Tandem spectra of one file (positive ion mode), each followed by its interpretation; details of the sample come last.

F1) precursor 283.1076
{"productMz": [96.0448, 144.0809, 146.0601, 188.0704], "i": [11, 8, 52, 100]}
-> Composition C16H15N2O3+; not identified further. It comes off at 9.5 min.
Candidates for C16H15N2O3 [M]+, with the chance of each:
O=C(O)C(Cc1c[nH]c2ccccc12)[n+]1cccc(O)c1 (in silico) 23%
something else 77%
Peak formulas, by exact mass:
188.0704: C11H10NO2+ loss of C5H5NO
146.0601: C9H8NO+ loss of C7H7NO2
144.0809: C10H10N+ loss of C6H5NO3
96.0448: C5H6NO+ loss of C11H9NO2

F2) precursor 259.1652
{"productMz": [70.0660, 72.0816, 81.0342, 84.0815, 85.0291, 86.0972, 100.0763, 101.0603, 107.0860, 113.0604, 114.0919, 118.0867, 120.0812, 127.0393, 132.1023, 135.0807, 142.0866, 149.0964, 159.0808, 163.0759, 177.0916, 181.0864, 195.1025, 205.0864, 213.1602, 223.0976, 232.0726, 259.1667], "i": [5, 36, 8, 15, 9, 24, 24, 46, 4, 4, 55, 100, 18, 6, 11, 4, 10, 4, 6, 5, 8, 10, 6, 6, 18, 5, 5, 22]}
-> Likely formula C12H22N2O4 ([M+H]+, ion C12H23N2O4+). It comes off at 9.5 min.
Peak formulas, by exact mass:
259.1667: C12H23N2O4+ precursor
213.1602: C11H21N2O2+ loss of CH2O2
195.1025: C11H15O3+ loss of CH8N2O
181.0864: C10H13O3+ loss of C2H10N2O
177.0916: C11H13O2+ loss of CH10N2O2
163.0759: C10H11O2+ loss of C2H12N2O2
159.0808: C11H11O+ loss of CH12N2O3
149.0964: C10H13O+ loss of C2H10N2O3
142.0866: C7H12NO2+ loss of C5H11NO2
135.0807: C9H11O+ loss of C3H12N2O3
132.1023: C6H14NO2+ loss of C6H9NO2
127.0393: C6H7O3+ loss of C6H16N2O
120.0812: C8H10N+ loss of C4H13NO4
118.0867: C5H12NO2+ loss of C7H11NO2
114.0919: C6H12NO+ loss of C6H11NO3
113.0604: C6H9O2+ loss of C6H14N2O2
107.0860: C8H11+ loss of C4H12N2O4
101.0603: C5H9O2+ loss of C7H14N2O2
100.0763: C5H10NO+ loss of C7H13NO3
86.0972: C5H12N+ loss of C7H11NO4
85.0291: C4H5O2+ loss of C8H18N2O2
84.0815: C5H10N+ loss of C7H13NO4
81.0342: C5H5O+ loss of C7H18N2O3
72.0816: C4H10N+ loss of C8H13NO4
70.0660: C4H8N+ loss of C8H15NO4

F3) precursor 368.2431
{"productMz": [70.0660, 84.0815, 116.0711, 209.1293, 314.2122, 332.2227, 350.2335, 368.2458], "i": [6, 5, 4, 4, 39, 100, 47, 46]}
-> Composition C20H34NO5+; not identified further. It comes off at 9.5 min.
Peak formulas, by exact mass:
368.2458: C20H34NO5+ precursor
350.2335: C20H32NO4+ loss of H2O
332.2227: C20H30NO3+ loss of 2 H2O
314.2122: C20H28NO2+ loss of 3 H2O
116.0711: C5H10NO2+
84.0815: C5H10N+
70.0660: C4H8N+

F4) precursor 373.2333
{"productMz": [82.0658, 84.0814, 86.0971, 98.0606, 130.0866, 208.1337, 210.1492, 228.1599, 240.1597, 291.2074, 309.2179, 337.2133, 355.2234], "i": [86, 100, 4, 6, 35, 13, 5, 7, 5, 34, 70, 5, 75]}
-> Likely formula C18H32N2O6 ([M+H]+, ion C18H33N2O6+). It comes off at 9.5 min.
Peak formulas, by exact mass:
355.2234: C18H31N2O5+ loss of H2O
337.2133: C18H29N2O4+ loss of 2 H2O
309.2179: C17H29N2O3+ loss of CH2O2 + H2O
291.2074: C17H27N2O2+ loss of CH6O4
240.1597: C13H22NO3+ loss of C5H11NO3
228.1599: C12H22NO3+ loss of C6H11NO3
210.1492: C12H20NO2+ loss of C6H13NO4
208.1337: C12H18NO2+ loss of C6H15NO4
130.0866: C6H12NO2+
98.0606: C5H8NO+
86.0971: C5H12N+
84.0814: C5H10N+
82.0658: C5H8N+

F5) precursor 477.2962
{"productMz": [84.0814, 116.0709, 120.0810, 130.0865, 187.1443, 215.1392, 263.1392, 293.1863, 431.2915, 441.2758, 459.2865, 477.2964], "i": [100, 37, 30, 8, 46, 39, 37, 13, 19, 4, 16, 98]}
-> Composition C26H41N2O6+; not identified further. It comes off at 9.6 min.
Candidates, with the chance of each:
CCCCCC(O)C=CC1=C(CC=CCCCC(=O)O)C(C)(O)N(CCCCC(N)C(=O)O)C1=O as [M+H-H2O]+ 8%
CCCCCC(=O)C=CC1=C(CC=CCCCC(=O)O)C(C)N(CCCCC(N)C(=O)O)C1=O as [M+H]+ (in silico) 4%
something else 88%
Peak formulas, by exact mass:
477.2964: C26H41N2O6+ precursor
459.2865: C26H39N2O5+ loss of H2O
441.2758: C26H37N2O4+ loss of 2 H2O
431.2915: C25H39N2O4+ loss of CH2O2
293.1863: C16H25N2O3+ loss of C10H16O3
263.1392: C14H19N2O3+
215.1392: C10H19N2O3+
187.1443: C9H19N2O2+
130.0865: C6H12NO2+
120.0810: C8H10N+
116.0709: C5H10NO2+
84.0814: C5H10N+

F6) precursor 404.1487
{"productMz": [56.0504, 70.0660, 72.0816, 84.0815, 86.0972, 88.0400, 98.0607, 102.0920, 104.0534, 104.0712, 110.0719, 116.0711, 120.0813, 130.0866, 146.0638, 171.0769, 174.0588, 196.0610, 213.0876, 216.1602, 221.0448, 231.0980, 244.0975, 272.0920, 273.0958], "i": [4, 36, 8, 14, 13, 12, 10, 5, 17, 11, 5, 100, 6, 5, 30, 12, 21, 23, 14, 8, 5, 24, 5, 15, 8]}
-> Likely formula C16H25N3O7S ([M+H]+, ion C16H26N3O7S+). It comes off at 9.6 min.
Candidates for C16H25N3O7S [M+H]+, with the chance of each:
CSCCC(NC(C)=O)C(=O)NC(CC(=O)O)C(=O)N1CCCC1C(=O)O (in silico) 22%
something else 78%
Peak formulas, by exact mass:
231.0980: C9H15N2O5+ loss of C7H11NO2S
221.0448: C11H9O5+ loss of C5H17N3O2S
216.1602: C11H22NO3+ loss of C5H4N2O4S
213.0876: C9H13N2O4+ loss of C7H13NO3S
196.0610: C9H10NO4+
174.0588: C7H12NO2S+
171.0769: C7H11N2O3+
146.0638: C6H12NOS+
130.0866: C6H12NO2+
120.0813: C8H10N+
116.0711: C5H10NO2+
110.0719: C5H8N3+
104.0712: C4H10NO2+
104.0534: C4H10NS+
102.0920: C5H12NO+
98.0607: C5H8NO+
88.0400: C3H6NO2+
86.0972: C5H12N+
84.0815: C5H10N+
72.0816: C4H10N+
70.0660: C4H8N+
56.0504: C3H6N+

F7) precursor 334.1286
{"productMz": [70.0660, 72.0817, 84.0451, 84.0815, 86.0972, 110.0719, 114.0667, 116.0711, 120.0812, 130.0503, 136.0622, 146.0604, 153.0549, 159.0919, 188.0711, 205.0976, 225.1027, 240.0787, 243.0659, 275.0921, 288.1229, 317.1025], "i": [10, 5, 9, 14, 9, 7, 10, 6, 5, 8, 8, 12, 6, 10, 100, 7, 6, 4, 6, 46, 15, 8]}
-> Likely formula C17H19NO6 ([M+H]+, ion C17H20NO6+). It comes off at 9.6 min.
Peak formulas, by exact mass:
317.1025: C17H17O6+ loss of NH3
288.1229: C16H18NO4+ loss of CH2O2
275.0921: C15H15O5+ loss of C2H5NO
243.0659: C14H11O4+ loss of C3H9NO2
188.0711: C11H10NO2+ loss of C6H10O4
153.0549: C8H9O3+ loss of C9H11NO3
146.0604: C9H8NO+ loss of C8H12O5
130.0503: C5H8NO3+
120.0812: C8H10N+
116.0711: C5H10NO2+
86.0972: C5H12N+
84.0815: C5H10N+
84.0451: C4H6NO+
72.0817: C4H10N+
70.0660: C4H8N+

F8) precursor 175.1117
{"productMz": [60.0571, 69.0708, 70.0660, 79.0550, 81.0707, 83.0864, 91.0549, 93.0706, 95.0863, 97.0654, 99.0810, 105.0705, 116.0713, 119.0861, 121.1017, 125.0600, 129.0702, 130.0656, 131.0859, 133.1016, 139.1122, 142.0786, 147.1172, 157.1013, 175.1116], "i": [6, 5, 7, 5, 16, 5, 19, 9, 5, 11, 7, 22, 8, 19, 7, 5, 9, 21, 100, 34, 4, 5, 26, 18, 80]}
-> Composition C12H15O+; not identified further. It comes off at 9.6 min.
Peak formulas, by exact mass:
175.1116: C12H15O+ precursor
157.1013: C12H13+ loss of H2O
147.1172: C11H15+ loss of CO
133.1016: C10H13+ loss of C2H2O
131.0859: C10H11+ loss of C2H4O
129.0702: C10H9+ loss of C2H6O
121.1017: C9H13+ loss of C3H2O
119.0861: C9H11+ loss of C3H4O
105.0705: C8H9+ loss of C4H6O
99.0810: C6H11O+ loss of C6H4
97.0654: C6H9O+ loss of C6H6
95.0863: C7H11+ loss of C5H4O
93.0706: C7H9+ loss of C5H6O
91.0549: C7H7+ loss of C5H8O
83.0864: C6H11+ loss of C6H4O
81.0707: C6H9+ loss of C6H6O
79.0550: C6H7+ loss of C6H8O
69.0708: C5H9+ loss of C7H6O

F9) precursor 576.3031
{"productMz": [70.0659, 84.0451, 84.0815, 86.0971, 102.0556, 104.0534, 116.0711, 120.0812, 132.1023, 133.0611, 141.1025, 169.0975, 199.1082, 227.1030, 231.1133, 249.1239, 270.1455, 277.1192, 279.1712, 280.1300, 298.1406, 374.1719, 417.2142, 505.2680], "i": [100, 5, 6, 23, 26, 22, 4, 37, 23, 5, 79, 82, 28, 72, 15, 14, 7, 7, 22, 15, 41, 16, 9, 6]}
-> Likely formula C28H41N5O8 ([M+H]+, ion C28H42N5O8+). It comes off at 9.6 min.
Peak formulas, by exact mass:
505.2680: C25H37N4O7+ loss of C3H5NO
417.2142: C21H29N4O5+ loss of C7H13NO3
374.1719: C19H24N3O5+
298.1406: C13H20N3O5+
280.1300: C13H18N3O4+
279.1712: C15H23N2O3+
277.1192: C14H17N2O4+
270.1455: C12H20N3O4+
249.1239: C13H17N2O3+
231.1133: C13H15N2O2+
227.1030: C10H15N2O4+
199.1082: C9H15N2O3+
169.0975: C8H13N2O2+
141.1025: C7H13N2O+
133.0611: C4H9N2O3+
132.1023: C6H14NO2+
120.0812: C8H10N+
116.0711: C5H10NO2+
102.0556: C4H8NO2+
86.0971: C5H12N+
84.0815: C5H10N+
84.0451: C4H6NO+
70.0659: C4H8N+

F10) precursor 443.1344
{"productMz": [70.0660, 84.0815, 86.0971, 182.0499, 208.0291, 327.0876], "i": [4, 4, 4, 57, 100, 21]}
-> Likely formula C16H22N6O7S ([M+H]+, ion C16H23N6O7S+). Likely class: Purine nucleosides. It comes off at 9.6 min.
Candidates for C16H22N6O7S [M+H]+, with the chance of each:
CSc1nc(NC(=O)NC(C(=O)O)C(C)O)c2ncn(C3CC(O)C(CO)O3)c2n1 (in silico) 22%
something else 78%
Peak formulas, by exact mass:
327.0876: C11H15N6O4S+ loss of C5H8O3
86.0971: C5H12N+
84.0815: C5H10N+
70.0660: C4H8N+

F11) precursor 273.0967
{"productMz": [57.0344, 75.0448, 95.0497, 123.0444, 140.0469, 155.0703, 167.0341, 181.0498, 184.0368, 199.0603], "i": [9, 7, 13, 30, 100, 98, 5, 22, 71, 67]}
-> Likely formula C12H16O7 ([M+H]+, ion C12H17O7+). It comes off at 9.6 min.
Candidates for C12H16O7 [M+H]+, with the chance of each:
COc1cc(C(=O)O)cc(OC)c1OCC(O)CO (in silico) 13%
2,3-dihydroxypropyl 4-hydroxy-3,5-dimethoxybenzoate, COc1cc(C(=O)OCC(O)CO)cc(OC)c1O 10%
COc1cc(C(=O)OC(CO)CO)cc(OC)c1O 10%
COc1cc(C(=O)O)cc(OC)c1OC(CO)CO (in silico) 3%
something else 64%
Peak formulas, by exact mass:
199.0603: C9H11O5+ loss of C3H6O2
184.0368: C8H8O5+•
181.0498: C9H9O4+ loss of C3H8O3
167.0341: C8H7O4+ loss of C4H10O3
155.0703: C8H11O3+ loss of C4H6O4
140.0469: C7H8O3+•
123.0444: C7H7O2+ loss of C5H10O5
95.0497: C6H7O+ loss of C6H10O6
75.0448: C3H7O2+ loss of C9H10O5
57.0344: C3H5O+

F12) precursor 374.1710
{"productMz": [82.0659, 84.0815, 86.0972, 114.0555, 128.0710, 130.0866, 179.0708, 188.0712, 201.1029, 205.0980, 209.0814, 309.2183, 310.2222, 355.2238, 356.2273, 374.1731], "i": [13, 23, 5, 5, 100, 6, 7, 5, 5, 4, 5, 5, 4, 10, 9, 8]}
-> Likely formula C19H23N3O5 ([M+H]+, ion C19H24N3O5+). Likely class: Carboxylic acids and derivatives. It comes off at 9.7 min.
Peak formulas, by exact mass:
374.1731: C19H24N3O5+ precursor
209.0814: C11H13O4+ loss of C8H11N3O
205.0980: C11H13N2O2+ loss of C8H11NO3
201.1029: C12H13N2O+ loss of C7H11NO4
188.0712: C11H10NO2+ loss of C8H14N2O3
179.0708: C10H11O3+ loss of C9H13N3O2
130.0866: C6H12NO2+
128.0710: C6H10NO2+
114.0555: C5H8NO2+
86.0972: C5H12N+
84.0815: C5H10N+
82.0659: C5H8N+

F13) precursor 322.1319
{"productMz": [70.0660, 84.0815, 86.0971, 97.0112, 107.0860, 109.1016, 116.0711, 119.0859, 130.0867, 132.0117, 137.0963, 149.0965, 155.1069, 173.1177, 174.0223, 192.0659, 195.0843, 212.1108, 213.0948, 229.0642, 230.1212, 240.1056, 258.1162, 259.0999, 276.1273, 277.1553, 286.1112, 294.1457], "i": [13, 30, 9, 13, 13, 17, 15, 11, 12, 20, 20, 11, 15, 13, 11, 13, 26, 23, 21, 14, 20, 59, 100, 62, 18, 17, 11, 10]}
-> Likely formula C13H23NO6S ([M+H]+, ion C13H24NO6S+). Likely class: Carboxylic acids and derivatives. It comes off at 9.7 min.
Peak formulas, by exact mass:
286.1112: C13H20NO4S+ loss of 2 H2O
276.1273: C12H22NO4S+ loss of CH2O2
259.0999: C12H19O4S+ loss of CH5NO2
258.1162: C12H20NO3S+ loss of CH2O2 + H2O
240.1056: C12H18NO2S+ loss of CH6O4
230.1212: C11H20NO2S+ loss of C2H4O4
213.0948: C11H17O2S+ loss of C2H7NO4
212.1108: C11H18NOS+ loss of C2H6O5
195.0843: C11H15OS+ loss of C2H9NO5
192.0659: C10H10NO3+ loss of C3H14O3S
174.0223: C6H8NO3S+ loss of C7H16O3
173.1177: C9H17O3+ loss of C4H7NO3S
155.1069: C9H15O2+ loss of C4H9NO4S
149.0965: C10H13O+ loss of C3H11NO5S
137.0963: C9H13O+ loss of C4H11NO5S
132.0117: C4H6NO2S+ loss of C9H18O4
130.0867: C6H12NO2+ loss of C7H12O4S
119.0859: C9H11+
116.0711: C5H10NO2+
109.1016: C8H13+
107.0860: C8H11+
97.0112: C5H5S+
86.0971: C5H12N+
84.0815: C5H10N+
70.0660: C4H8N+

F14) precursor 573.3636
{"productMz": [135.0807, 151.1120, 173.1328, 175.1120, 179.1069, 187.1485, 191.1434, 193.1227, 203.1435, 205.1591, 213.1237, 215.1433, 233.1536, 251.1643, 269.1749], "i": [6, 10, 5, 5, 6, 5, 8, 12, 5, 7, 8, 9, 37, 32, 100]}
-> Composition C30H53O10+; not identified further. It comes off at 9.7 min.
Peak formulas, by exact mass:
269.1749: C15H25O4+
251.1643: C15H23O3+
233.1536: C15H21O2+
215.1433: C15H19O+
205.1591: C14H21O+
203.1435: C14H19O+
193.1227: C12H17O2+
191.1434: C13H19O+
187.1485: C14H19+
179.1069: C11H15O2+
175.1120: C12H15O+
173.1328: C13H17+
151.1120: C10H15O+
135.0807: C9H11O+

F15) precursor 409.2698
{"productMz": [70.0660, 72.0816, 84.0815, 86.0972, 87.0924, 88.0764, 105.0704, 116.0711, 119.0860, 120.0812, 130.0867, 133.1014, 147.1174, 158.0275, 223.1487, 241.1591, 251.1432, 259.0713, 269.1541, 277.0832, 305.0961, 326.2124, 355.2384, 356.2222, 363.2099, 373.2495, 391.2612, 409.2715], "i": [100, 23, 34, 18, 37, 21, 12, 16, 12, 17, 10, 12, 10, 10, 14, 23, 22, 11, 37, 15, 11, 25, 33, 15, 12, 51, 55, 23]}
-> Precursor ion composition C22H37N2O5+; no structure assigned. It comes off at 9.7 min.
Peak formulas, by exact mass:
409.2715: C22H37N2O5+ precursor
391.2612: C22H35N2O4+ loss of H2O
373.2495: C22H33N2O3+ loss of 2 H2O
356.2222: C22H30NO3+ loss of 2 H2O + NH3
355.2384: C22H31N2O2+ loss of 3 H2O
326.2124: C21H28NO2+ loss of CH9NO3
223.1487: C17H19+ loss of C5H18N2O5
147.1174: C11H15+
133.1014: C10H13+
130.0867: C6H12NO2+
120.0812: C8H10N+
119.0860: C9H11+
116.0711: C5H10NO2+
105.0704: C8H9+
88.0764: C4H10NO+
87.0924: C4H11N2+
86.0972: C5H12N+
84.0815: C5H10N+
72.0816: C4H10N+
70.0660: C4H8N+

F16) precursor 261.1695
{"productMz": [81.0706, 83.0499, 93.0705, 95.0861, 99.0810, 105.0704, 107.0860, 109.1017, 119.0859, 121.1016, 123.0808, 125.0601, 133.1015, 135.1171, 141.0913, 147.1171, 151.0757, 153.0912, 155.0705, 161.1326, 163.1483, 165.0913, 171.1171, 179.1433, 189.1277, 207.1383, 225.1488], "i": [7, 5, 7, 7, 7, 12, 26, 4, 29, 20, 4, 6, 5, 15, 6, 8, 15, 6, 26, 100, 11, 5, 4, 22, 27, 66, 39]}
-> Likely formula C13H24O5 ([M+H]+, ion C13H25O5+). It comes off at 9.7 min.
Peak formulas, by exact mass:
225.1488: C13H21O3+ loss of 2 H2O
207.1383: C13H19O2+ loss of 3 H2O
189.1277: C13H17O+ loss of H8O4
179.1433: C12H19O+ loss of CH6O4
171.1171: C13H15+ loss of H10O5
165.0913: C10H13O2+ loss of C3H12O3
163.1483: C12H19+ loss of CH6O5
161.1326: C12H17+ loss of CH8O5
147.1171: C11H15+ loss of C2H10O5
141.0913: C8H13O2+ loss of C5H12O3
135.1171: C10H15+ loss of C3H10O5
133.1015: C10H13+ loss of C3H12O5
125.0601: C7H9O2+ loss of C6H16O3
123.0808: C8H11O+ loss of C5H14O4
121.1016: C9H13+ loss of C4H12O5
119.0859: C9H11+ loss of C4H14O5
109.1017: C8H13+ loss of C5H12O5
107.0860: C8H11+ loss of C5H14O5
105.0704: C8H9+ loss of C5H16O5
99.0810: C6H11O+ loss of C7H14O4
95.0861: C7H11+ loss of C6H14O5
93.0705: C7H9+ loss of C6H16O5
83.0499: C5H7O+ loss of C8H18O4
81.0706: C6H9+ loss of C7H16O5

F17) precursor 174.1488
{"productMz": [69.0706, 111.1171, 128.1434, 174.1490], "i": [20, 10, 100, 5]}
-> Likely formula C9H19NO2 ([M+H]+, ion C9H20NO2+). It comes off at 9.7 min.
Candidates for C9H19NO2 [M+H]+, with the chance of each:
2-Amino-7-methyloctanoic acid, CC(C)CCCCC(N)C(=O)O 7%
2-Aminononanoic acid, CCCCCCCC(N)C(=O)O 6%
something else 87%
Peak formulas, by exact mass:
174.1490: C9H20NO2+ precursor
128.1434: C8H18N+ loss of CH2O2
111.1171: C8H15+ loss of CH5NO2
69.0706: C5H9+ loss of C4H11NO2

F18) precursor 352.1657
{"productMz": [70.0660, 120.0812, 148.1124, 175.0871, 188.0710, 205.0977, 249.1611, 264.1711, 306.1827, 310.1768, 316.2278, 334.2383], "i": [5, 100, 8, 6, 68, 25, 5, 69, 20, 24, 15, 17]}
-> Tentative: H-phe-trp-oh (C20H21N3O3, [M+H]+), NC(Cc1ccccc1)C(=O)NC(Cc1c[nH]c2ccccc12)C(=O)O, or a close isomer. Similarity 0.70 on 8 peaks. It comes off at 9.7 min.
Peak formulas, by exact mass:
205.0977: C11H13N2O2+ loss of C9H9NO
188.0710: C11H10NO2+ loss of C9H12N2O
175.0871: C10H11N2O+ loss of C10H11NO2
120.0812: C8H10N+

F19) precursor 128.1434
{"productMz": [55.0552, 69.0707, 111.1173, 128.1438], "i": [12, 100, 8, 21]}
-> Composition C8H18N+; not identified further. May be an in-source fragment of F17. It comes off at 9.7 min.
Peak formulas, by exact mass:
128.1438: C8H18N+ precursor
111.1173: C8H15+ loss of NH3
69.0707: C5H9+ loss of C3H9N
55.0552: C4H7+ loss of C4H11N

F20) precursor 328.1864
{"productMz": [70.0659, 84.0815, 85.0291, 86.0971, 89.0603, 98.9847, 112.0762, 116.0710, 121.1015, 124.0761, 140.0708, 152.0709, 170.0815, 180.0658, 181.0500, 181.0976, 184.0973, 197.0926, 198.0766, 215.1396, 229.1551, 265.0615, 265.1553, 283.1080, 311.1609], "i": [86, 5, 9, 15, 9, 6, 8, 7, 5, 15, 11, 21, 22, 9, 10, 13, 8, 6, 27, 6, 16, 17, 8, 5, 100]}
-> Composition C15H26N3O5+; not identified further. It comes off at 9.8 min.
Peak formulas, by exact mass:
311.1609: C15H23N2O5+ loss of NH3
265.1553: C14H21N2O3+ loss of CH5NO2
229.1551: C11H21N2O3+ loss of C4H5NO2
215.1396: C10H19N2O3+ loss of C5H7NO2
198.0766: C9H12NO4+ loss of C6H14N2O
197.0926: C9H13N2O3+ loss of C6H13NO2
184.0973: C9H14NO3+ loss of C6H12N2O2
181.0976: C9H13N2O2+ loss of C6H13NO3
181.0500: C9H9O4+ loss of C6H17N3O
180.0658: C9H10NO3+ loss of C6H16N2O2
170.0815: C8H12NO3+ loss of C7H14N2O2
152.0709: C8H10NO2+ loss of C7H16N2O3
140.0708: C7H10NO2+ loss of C8H16N2O3
124.0761: C7H10NO+
121.1015: C9H13+
116.0710: C5H10NO2+
112.0762: C6H10NO+
89.0603: C4H9O2+
86.0971: C5H12N+
85.0291: C4H5O2+
84.0815: C5H10N+
70.0659: C4H8N+

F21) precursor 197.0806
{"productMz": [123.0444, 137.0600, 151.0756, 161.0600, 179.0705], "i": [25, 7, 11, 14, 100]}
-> Likely formula C10H12O4 ([M+H]+, ion C10H13O4+). It comes off at 9.8 min.
Peak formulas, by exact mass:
179.0705: C10H11O3+ loss of H2O
161.0600: C10H9O2+ loss of 2 H2O
151.0756: C9H11O2+ loss of CH2O2
137.0600: C8H9O2+ loss of C2H4O2
123.0444: C7H7O2+ loss of C3H6O2

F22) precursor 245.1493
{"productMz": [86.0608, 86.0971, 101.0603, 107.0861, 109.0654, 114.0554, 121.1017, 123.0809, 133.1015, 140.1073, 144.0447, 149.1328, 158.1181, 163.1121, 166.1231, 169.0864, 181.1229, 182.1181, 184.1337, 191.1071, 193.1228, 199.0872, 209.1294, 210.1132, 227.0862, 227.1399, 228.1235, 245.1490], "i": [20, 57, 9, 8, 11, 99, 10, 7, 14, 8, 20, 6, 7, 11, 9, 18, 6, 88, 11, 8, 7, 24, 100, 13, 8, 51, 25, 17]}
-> Likely formula C11H20N2O4 ([M+H]+, ion C11H21N2O4+). Likely class: Carboxylic acids and derivatives. It comes off at 9.8 min.
Peak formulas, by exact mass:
245.1490: C11H21N2O4+ precursor
228.1235: C11H18NO4+ loss of NH3
227.1399: C11H19N2O3+ loss of H2O
210.1132: C11H16NO3+ loss of H2O + NH3
209.1294: C11H17N2O2+ loss of 2 H2O
184.1337: C10H18NO2+ loss of CH3NO2
182.1181: C10H16NO2+ loss of CH5NO2
169.0864: C9H13O3+ loss of C2H8N2O
166.1231: C10H16NO+ loss of CH5NO3
158.1181: C8H16NO2+ loss of C3H5NO2
140.1073: C8H14NO+ loss of C3H7NO3
133.1015: C10H13+ loss of CH8N2O4
123.0809: C8H11O+ loss of C3H10N2O3
121.1017: C9H13+ loss of C2H8N2O4
114.0554: C5H8NO2+ loss of C6H13NO2
109.0654: C7H9O+ loss of C4H12N2O3
107.0861: C8H11+ loss of C3H10N2O4
101.0603: C5H9O2+ loss of C6H12N2O2
86.0971: C5H12N+ loss of C6H9NO4
86.0608: C4H8NO+ loss of C7H13NO3

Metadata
Organism: Mus musculus
Mass spectrometer: Q-Exactive
Study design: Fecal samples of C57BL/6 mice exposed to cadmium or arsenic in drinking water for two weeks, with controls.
This injection: time: 2 weeks exposure; material: feces; method: nanoLC Q-Exactive positive DDA; strain: C57BL/6; medium: drinking water
Study: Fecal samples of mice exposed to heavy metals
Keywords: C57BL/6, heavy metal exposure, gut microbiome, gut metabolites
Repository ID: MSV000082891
